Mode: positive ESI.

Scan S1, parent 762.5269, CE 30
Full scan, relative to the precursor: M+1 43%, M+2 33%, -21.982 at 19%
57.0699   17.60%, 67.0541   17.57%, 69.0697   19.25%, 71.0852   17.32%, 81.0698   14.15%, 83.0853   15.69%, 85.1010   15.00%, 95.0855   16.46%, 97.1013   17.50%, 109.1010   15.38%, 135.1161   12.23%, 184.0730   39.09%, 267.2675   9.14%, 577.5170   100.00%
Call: Level 3: PS 34:1 | C40H76NO10P | [M+H]+. Observed at 1182 s.
Peak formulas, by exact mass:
  577.5170: C37H69O4+ (C3H8NO6P lost)
  267.2675: C18H35O+
  135.1161: C10H15+
  109.1010: C8H13+
  97.1013: C7H13+
  95.0855: C7H11+
  85.1010: C6H13+
  83.0853: C6H11+
  81.0698: C6H9+
  71.0852: C5H11+
  69.0697: C5H9+
  67.0541: C5H7+
  57.0699: C4H9+

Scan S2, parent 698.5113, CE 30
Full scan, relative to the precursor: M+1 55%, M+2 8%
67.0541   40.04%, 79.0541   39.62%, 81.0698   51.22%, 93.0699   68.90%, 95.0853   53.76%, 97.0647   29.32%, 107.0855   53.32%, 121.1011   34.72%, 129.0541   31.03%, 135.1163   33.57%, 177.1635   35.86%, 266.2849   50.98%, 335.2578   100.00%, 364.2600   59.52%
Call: Ion formula C39H73NO7P+; adduct and structure open. Observed at 1184 s.
Peak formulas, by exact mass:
  364.2600: C18H39NO4P+
  335.2578: C21H35O3+
  177.1635: C13H21+
  135.1163: C10H15+
  129.0541: C6H9O3+
  121.1011: C9H13+
  107.0855: C8H11+
  97.0647: C6H9O+
  95.0853: C7H11+
  93.0699: C7H9+
  81.0698: C6H9+
  79.0541: C6H7+
  67.0541: C5H7+

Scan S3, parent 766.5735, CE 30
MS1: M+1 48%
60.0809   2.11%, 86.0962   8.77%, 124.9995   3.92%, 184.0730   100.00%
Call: Ion formula C44H81NO7P+; adduct and structure open. Observed at 1184 s.
Peak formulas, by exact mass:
  184.0730: C5H15NO4P+
  86.0962: C5H12N+

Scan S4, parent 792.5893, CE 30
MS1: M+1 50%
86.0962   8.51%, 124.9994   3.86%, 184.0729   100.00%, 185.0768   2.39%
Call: [M+H]+ of PC O-38:6, C46H82NO7P (rule-based lipid annotation). Observed at 1184 s.
Peak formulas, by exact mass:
  184.0729: C5H15NO4P+
  86.0962: C5H12N+

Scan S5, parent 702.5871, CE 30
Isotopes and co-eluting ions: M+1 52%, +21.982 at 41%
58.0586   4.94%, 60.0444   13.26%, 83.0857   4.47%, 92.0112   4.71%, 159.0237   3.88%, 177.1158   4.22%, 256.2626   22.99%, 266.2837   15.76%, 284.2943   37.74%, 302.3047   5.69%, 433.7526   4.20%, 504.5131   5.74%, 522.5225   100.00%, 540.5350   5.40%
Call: C40H79NO8, [M+H]+: HexCer 34:0;O2 or an isomer (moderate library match). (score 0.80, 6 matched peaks). Observed at 1186 s.
Peak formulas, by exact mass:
  540.5350: C34H70NO3+ (C6H10O5 lost)
  522.5225: C34H68NO2+ (C6H12O6 lost)
  504.5131: C34H66NO+ (C6H14O7 lost)
  284.2943: C18H38NO+
  266.2837: C18H36N+
  256.2626: C16H34NO+

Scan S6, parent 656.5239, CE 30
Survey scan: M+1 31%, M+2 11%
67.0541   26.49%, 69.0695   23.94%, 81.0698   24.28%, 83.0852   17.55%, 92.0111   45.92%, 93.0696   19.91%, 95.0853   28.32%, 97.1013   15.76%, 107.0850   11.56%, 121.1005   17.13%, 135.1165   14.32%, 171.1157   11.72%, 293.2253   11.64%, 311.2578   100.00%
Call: Best ion formula, uncertain: C41H70NO5+. Observed at 1187 s.
Peak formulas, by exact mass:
  311.2578: C19H35O3+
  293.2253: C22H29+
  171.1157: C13H15+
  135.1165: C10H15+
  121.1005: C9H13+
  107.0850: C8H11+
  97.1013: C7H13+
  95.0853: C7H11+
  93.0696: C7H9+
  83.0852: C6H11+
  81.0698: C6H9+
  69.0695: C5H9+
  67.0541: C5H7+

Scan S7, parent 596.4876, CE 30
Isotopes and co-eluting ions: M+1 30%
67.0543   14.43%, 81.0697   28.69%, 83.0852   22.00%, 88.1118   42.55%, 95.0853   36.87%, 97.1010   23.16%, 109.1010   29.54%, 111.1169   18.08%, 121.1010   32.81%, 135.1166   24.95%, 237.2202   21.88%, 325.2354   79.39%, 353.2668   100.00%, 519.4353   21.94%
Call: Ion formula C35H66NO6+; adduct and structure open. Observed at 1187 s.
Peak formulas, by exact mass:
  353.2668: C21H37O4+
  325.2354: C19H33O4+
  237.2202: C16H29O+
  135.1166: C10H15+
  121.1010: C9H13+
  111.1169: C8H15+
  109.1010: C8H13+
  97.1010: C7H13+
  95.0853: C7H11+
  83.0852: C6H11+
  81.0697: C6H9+
  67.0543: C5H7+

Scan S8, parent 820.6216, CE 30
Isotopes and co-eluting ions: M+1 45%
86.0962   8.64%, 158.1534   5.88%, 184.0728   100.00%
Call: Lipid: PC O-40:6 (C48H86NO7P, [M+H]+). Observed at 1190 s.
Peak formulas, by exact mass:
  184.0728: C5H15NO4P+
  158.1534: C9H20NO+
  86.0962: C5H12N+

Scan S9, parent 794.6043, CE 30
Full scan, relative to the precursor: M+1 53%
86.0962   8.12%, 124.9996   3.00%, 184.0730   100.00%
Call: Level 3: PC O-38:5 | C46H84NO7P | [M+H]+. Observed at 1191 s.
Peak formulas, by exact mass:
  184.0730: C5H15NO4P+
  86.0962: C5H12N+

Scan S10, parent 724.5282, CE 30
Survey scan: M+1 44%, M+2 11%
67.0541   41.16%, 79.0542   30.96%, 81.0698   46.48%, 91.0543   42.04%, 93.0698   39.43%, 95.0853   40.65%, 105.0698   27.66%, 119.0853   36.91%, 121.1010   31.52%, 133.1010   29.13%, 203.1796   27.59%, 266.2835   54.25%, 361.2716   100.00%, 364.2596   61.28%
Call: Ion formula C41H75NO7P+; adduct and structure open. Observed at 1194 s.
Peak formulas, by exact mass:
  364.2596: C18H39NO4P+
  361.2716: C23H37O3+
  266.2835: C18H36N+
  203.1796: C15H23+
  133.1010: C10H13+
  121.1010: C9H13+
  119.0853: C9H11+
  105.0698: C8H9+
  95.0853: C7H11+
  93.0698: C7H9+
  91.0543: C7H7+
  81.0698: C6H9+
  79.0542: C6H7+
  67.0541: C5H7+

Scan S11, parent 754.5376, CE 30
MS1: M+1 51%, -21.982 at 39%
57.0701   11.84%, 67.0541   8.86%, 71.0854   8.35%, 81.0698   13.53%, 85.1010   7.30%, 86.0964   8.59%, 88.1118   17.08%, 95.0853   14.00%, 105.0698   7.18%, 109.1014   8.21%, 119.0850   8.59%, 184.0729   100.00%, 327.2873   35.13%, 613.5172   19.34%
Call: Ion formula C42H77NO8P+; adduct and structure open. Observed at 1196 s.
Peak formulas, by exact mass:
  613.5172: C40H69O4+ (C2H8NO4P lost)
  184.0729: C5H15NO4P+
  119.0850: C9H11+
  109.1014: C8H13+
  105.0698: C8H9+
  95.0853: C7H11+
  88.1118: C5H14N+
  86.0964: C5H12N+
  85.1010: C6H13+
  81.0698: C6H9+
  71.0854: C5H11+
  67.0541: C5H7+
  57.0701: C4H9+

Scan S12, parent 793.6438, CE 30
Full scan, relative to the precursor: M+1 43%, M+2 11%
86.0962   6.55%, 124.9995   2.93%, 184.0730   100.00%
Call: C43H90N2O8P+; most likely C43H86NO8P as [M+NH4]+. No structure assigned. Observed at 1197 s.
Peak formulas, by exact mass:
  184.0730: C5H15NO4P+
  86.0962: C5H12N+

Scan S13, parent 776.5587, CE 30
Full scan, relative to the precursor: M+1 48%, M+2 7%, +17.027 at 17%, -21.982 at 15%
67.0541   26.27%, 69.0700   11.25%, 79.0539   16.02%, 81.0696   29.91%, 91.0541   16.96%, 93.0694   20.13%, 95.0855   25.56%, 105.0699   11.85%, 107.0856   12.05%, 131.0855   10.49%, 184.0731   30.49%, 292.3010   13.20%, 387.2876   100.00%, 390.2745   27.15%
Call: Ion formula C45H79NO7P+; adduct and structure open. Observed at 1197 s.
Peak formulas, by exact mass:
  390.2745: C20H41NO4P+
  387.2876: C25H39O3+
  184.0731: C5H15NO4P+
  131.0855: C10H11+
  107.0856: C8H11+
  105.0699: C8H9+
  95.0855: C7H11+
  93.0694: C7H9+
  91.0541: C7H7+
  81.0696: C6H9+
  79.0539: C6H7+
  69.0700: C5H9+
  67.0541: C5H7+

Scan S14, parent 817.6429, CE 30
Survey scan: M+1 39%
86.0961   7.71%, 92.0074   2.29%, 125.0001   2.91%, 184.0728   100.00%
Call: Unassigned. Observed at 1201 s.

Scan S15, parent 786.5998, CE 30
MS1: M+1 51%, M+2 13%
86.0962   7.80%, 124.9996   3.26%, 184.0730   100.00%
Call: Ion formula C44H85NO8P+; adduct and structure open. Observed at 1202 s.
Peak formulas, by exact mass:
  184.0730: C5H15NO4P+
  86.0962: C5H12N+

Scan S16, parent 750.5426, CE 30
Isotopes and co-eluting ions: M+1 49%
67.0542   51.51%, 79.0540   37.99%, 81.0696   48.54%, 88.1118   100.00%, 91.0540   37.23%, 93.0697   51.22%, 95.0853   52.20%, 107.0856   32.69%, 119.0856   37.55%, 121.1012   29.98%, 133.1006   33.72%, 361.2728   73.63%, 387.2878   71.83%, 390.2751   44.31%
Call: Ion formula C43H77NO7P+; adduct and structure open. Class: Glycerophospholipids. Observed at 1202 s.
Peak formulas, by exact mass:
  390.2751: C20H41NO4P+
  387.2878: C25H39O3+
  361.2728: C23H37O3+
  133.1006: C10H13+
  121.1012: C9H13+
  119.0856: C9H11+
  107.0856: C8H11+
  95.0853: C7H11+
  93.0697: C7H9+
  91.0540: C7H7+
  88.1118: C5H14N+
  81.0696: C6H9+
  79.0540: C6H7+
  67.0542: C5H7+

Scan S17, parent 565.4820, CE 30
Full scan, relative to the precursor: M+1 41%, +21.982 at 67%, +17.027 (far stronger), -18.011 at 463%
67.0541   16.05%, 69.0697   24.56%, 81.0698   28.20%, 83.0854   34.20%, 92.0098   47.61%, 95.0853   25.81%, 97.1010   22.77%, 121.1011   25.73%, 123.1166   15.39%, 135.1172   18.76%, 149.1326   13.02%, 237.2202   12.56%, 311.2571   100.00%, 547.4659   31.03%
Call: Ion formula C35H65O5+; adduct and structure open. Observed at 1203 s.
Peak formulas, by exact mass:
  311.2571: C19H35O3+
  237.2202: C16H29O+
  149.1326: C11H17+
  135.1172: C10H15+
  123.1166: C9H15+
  121.1011: C9H13+
  97.1010: C7H13+
  95.0853: C7H11+
  83.0854: C6H11+
  81.0698: C6H9+
  69.0697: C5H9+
  67.0541: C5H7+

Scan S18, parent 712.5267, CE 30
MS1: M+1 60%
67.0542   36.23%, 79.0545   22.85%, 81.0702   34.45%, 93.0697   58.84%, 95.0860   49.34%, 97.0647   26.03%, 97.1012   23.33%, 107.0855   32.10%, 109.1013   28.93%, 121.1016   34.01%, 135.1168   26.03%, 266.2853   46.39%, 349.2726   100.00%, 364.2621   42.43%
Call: Ion formula C40H75NO7P+; adduct and structure open. Observed at 1210 s.
Peak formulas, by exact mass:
  364.2621: C25H34NO+
  349.2726: C22H37O3+
  135.1168: C10H15+
  121.1016: C9H13+
  109.1013: C8H13+
  107.0855: C8H11+
  97.1012: C7H13+
  97.0647: C6H9O+
  95.0860: C7H11+
  93.0697: C7H9+
  81.0702: C6H9+
  79.0545: C6H7+
  67.0542: C5H7+

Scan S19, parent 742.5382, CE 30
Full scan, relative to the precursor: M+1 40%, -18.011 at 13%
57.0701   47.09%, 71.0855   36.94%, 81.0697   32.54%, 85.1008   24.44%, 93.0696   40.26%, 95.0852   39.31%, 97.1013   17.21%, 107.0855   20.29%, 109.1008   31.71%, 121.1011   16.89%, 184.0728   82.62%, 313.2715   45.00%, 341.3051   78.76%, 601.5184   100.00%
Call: Ion formula C41H77NO8P+; adduct and structure open. Observed at 1211 s.
Peak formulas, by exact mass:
  601.5184: C39H69O4+ (C2H8NO4P lost)
  341.3051: C21H41O3+
  184.0728: C5H15NO4P+
  121.1011: C9H13+
  109.1008: C8H13+
  107.0855: C8H11+
  97.1013: C7H13+
  95.0852: C7H11+
  93.0696: C7H9+
  85.1008: C6H13+
  81.0697: C6H9+
  71.0855: C5H11+
  57.0701: C4H9+

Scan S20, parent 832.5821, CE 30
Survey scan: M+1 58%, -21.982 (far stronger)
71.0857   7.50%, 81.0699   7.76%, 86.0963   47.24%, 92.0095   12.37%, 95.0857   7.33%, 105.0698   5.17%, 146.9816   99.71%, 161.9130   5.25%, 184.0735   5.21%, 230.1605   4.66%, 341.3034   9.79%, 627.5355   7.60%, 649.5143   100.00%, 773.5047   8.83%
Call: C46H84NNaO8P+; most likely C46H84NO8P as [M+Na]+. No structure assigned. Class: Glycerophospholipids. Observed at 1212 s.
Peak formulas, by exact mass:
  773.5047: C43H75NaO8P+ (C3H9N lost)
  341.3034: C21H41O3+
  146.9816: C2H5NaO4P+
  105.0698: C8H9+
  95.0857: C7H11+
  92.0095: C3H3NNaO+
  86.0963: C5H12N+
  81.0699: C6H9+
  71.0857: C5H11+

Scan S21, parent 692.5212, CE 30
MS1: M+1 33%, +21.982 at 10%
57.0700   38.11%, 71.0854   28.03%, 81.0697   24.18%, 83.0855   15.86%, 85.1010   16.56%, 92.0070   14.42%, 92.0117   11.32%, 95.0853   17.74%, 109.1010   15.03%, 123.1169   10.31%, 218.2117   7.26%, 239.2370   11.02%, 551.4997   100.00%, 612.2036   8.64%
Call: [M+H]+ of PE 32:0, C37H74NO8P (rule-based lipid annotation). Observed at 1213 s.
Peak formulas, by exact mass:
  239.2370: C16H31O+
  218.2117: C12H28NO2+
  123.1169: C9H15+
  109.1010: C8H13+
  95.0853: C7H11+
  85.1010: C6H13+
  83.0855: C6H11+
  81.0697: C6H9+
  71.0854: C5H11+
  57.0700: C4H9+

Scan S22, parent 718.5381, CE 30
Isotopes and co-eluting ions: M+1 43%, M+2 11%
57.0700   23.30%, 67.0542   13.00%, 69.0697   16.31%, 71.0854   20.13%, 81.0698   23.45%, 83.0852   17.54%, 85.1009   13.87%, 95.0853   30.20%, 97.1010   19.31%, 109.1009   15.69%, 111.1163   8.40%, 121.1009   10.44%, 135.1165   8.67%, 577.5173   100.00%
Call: Ion formula C39H77NO8P+; adduct and structure open. Observed at 1219 s.
Peak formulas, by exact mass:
  577.5173: C37H69O4+ (C2H8NO4P lost)
  135.1165: C10H15+
  121.1009: C9H13+
  111.1163: C8H15+
  109.1009: C8H13+
  97.1010: C7H13+
  95.0853: C7H11+
  85.1009: C6H13+
  83.0852: C6H11+
  81.0698: C6H9+
  71.0854: C5H11+
  69.0697: C5H9+
  67.0542: C5H7+
  57.0700: C4H9+

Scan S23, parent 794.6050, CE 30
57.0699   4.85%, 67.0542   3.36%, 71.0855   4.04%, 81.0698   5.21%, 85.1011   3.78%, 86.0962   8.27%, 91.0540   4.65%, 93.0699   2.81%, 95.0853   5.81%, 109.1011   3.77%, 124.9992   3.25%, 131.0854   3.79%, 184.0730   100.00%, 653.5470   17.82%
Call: [M+H]+ of PC O-38:5, C46H84NO7P. Observed at 1221 s.
Peak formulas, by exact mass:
  184.0730: C5H15NO4P+
  95.0853: C7H11+
  91.0540: C7H7+
  86.0962: C5H12N+
  81.0698: C6H9+
  71.0855: C5H11+
  57.0699: C4H9+

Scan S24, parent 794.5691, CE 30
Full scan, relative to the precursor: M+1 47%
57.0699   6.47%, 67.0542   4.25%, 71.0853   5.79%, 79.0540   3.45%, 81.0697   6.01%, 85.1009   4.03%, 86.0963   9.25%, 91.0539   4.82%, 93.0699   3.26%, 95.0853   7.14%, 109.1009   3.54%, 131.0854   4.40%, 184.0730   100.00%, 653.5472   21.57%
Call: Ion formula C45H81NO8P+; adduct and structure open. Observed at 1221 s.
Peak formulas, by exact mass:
  184.0730: C5H15NO4P+
  131.0854: C10H11+
  95.0853: C7H11+
  91.0539: C7H7+
  86.0963: C5H12N+
  85.1009: C6H13+
  81.0697: C6H9+
  71.0853: C5H11+
  67.0542: C5H7+
  57.0699: C4H9+

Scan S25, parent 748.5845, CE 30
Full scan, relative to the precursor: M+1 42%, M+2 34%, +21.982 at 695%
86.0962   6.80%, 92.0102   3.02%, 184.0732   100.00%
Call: Fragments are those of a phosphatidylcholine. Mass fits PC 33:0, C41H82NO8P, as [M+H]+. Observed at 1222 s.
Peak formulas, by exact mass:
  184.0732: C5H15NO4P+
  86.0962: C5H12N+

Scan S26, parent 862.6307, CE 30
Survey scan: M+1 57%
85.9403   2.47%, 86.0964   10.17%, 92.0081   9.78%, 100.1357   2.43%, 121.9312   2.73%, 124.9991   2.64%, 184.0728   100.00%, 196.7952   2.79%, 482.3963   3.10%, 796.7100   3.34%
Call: Level 3: PC 42:6 | C50H88NO8P | [M+H]+. Only the total of carbons and double bonds is known. Observed at 1222 s.
Peak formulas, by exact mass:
  184.0728: C5H15NO4P+
  86.0964: C5H12N+

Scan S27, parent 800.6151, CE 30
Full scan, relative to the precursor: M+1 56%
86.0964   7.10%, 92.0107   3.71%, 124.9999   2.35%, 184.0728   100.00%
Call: Ion formula C45H87NO8P+; adduct and structure open. Observed at 1225 s.
Peak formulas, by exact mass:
  184.0728: C5H15NO4P+
  86.0964: C5H12N+

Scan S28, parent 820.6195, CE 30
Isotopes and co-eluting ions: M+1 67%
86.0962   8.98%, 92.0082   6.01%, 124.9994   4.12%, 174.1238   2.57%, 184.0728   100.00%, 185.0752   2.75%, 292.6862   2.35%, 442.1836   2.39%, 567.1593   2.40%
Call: Lipid: PC O-40:6 (C48H86NO7P, [M+H]+). Observed at 1227 s.
Peak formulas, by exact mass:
  184.0728: C5H15NO4P+
  124.9994: C2H6O4P+
  86.0962: C5H12N+

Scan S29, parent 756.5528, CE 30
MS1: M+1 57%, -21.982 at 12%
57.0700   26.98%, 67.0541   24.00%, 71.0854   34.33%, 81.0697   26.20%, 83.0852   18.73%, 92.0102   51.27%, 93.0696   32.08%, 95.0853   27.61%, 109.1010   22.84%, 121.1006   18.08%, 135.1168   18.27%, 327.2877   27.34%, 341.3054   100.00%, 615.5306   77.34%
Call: phosphatidylethanolamine; PE 37:3; C42H78NO8P; [M+H]+. Observed at 1233 s.
Peak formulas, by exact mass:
  341.3054: C21H41O3+
  327.2877: C20H39O3+
  135.1168: C10H15+
  121.1006: C9H13+
  109.1010: C8H13+
  95.0853: C7H11+
  93.0696: C7H9+
  83.0852: C6H11+
  81.0697: C6H9+
  71.0854: C5H11+
  67.0541: C5H7+
  57.0700: C4H9+

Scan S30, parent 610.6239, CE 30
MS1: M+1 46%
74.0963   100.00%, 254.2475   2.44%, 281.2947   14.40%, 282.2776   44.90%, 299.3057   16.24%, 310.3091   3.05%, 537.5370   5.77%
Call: Level 4: C38H79N3O2 | [M+H]+. Observed at 1237 s.
Peak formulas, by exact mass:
  299.3057: C18H39N2O+
  282.2776: C18H36NO+
  281.2947: C18H37N2+
  74.0963: C4H12N+

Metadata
Sample origin: Mus musculus
Instrument: Thermo Q Exactive Orbitrap
Run details: genotype: Bckdha knockout; time: 96 h; strain: 3T3-L1; material: differentiated adipocytes (cultured cells); dose: 100 uM; treatment: iso-FA 16:0[D7] tracer; cobalamin: 500 nM
Project: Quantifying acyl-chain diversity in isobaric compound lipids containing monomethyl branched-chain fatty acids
